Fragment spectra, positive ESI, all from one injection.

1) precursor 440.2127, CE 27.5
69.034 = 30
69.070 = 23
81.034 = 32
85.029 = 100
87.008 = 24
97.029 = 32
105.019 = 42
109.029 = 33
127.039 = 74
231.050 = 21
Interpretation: Ion C18H34NO11+, likely [M+NH4]+ of C18H30O11; structure open. Confidence 0.96.
Assigned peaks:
- 69.034 C4H5O+
- 69.070 C5H9+
- 81.034 C5H5O+
- 85.029 C4H5O2+
- 87.008 C3H3O3+
- 97.029 C5H5O2+
- 105.019 C3H5O4+
- 109.029 C6H5O2+
- 127.039 C6H7O3+
- 231.050 C9H11O7+

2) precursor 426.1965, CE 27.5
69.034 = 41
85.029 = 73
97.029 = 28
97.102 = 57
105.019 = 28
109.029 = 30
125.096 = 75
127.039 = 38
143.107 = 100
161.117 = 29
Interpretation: Ion C17H32NO11+, likely [M+NH4]+ of C17H28O11; structure open. Confidence 0.99.
Assigned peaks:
- 69.034 C4H5O+
- 85.029 C4H5O2+
- 97.029 C5H5O2+
- 97.102 C7H13+
- 105.019 C3H5O4+
- 109.029 C6H5O2+
- 125.096 C8H13O+
- 127.039 C6H7O3+
- 143.107 C8H15O2+
- 161.117 C8H17O3+

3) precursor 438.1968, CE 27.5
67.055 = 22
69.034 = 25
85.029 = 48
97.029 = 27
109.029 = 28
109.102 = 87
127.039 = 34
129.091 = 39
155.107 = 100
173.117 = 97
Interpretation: Ion C18H32NO11+, likely [M+NH4]+ of C18H28O11; structure open. Confidence 0.97.
Assigned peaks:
- 67.055 C5H7+
- 69.034 C4H5O+
- 85.029 C4H5O2+
- 97.029 C5H5O2+
- 109.029 C6H5O2+
- 109.102 C8H13+
- 127.039 C6H7O3+
- 129.091 C7H13O2+
- 155.107 C9H15O2+
- 173.117 C9H17O3+

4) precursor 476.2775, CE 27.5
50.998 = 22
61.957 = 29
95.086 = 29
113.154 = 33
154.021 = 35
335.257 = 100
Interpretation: [M+H]+ of LPE 18:3, C23H42NO7P (rule-based lipid annotation). Double-bond position and branching are not determined.
Assigned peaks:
- 95.086 C7H11+

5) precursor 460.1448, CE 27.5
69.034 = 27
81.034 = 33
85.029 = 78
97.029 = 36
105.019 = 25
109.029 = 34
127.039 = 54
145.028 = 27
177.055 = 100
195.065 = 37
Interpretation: Ion C19H26NO12+, likely [M+NH4]+ of C19H22O12; structure open. Class: Organooxygen compounds. Confidence 1.00.
Assigned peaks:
- 69.034 C4H5O+
- 81.034 C5H5O+
- 85.029 C4H5O2+
- 97.029 C5H5O2+
- 105.019 C3H5O4+
- 109.029 C6H5O2+
- 127.039 C6H7O3+
- 145.028 C9H5O2+
- 177.055 C10H9O3+
- 195.065 C10H11O4+
Chance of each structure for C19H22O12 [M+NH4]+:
- COc1cc(C=CC(=O)O)ccc1OC1OC(COC(=O)CC(=O)O)C(O)C(O)C1O (in silico) (0.15)
- not listed (0.85)

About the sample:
Species named by the depositors: Physcomitrium patens
Mass spectrometer: Q Exactive
Dataset: Reference metabolome of Physcomitrium patens, several tissues, redundant spectra removed
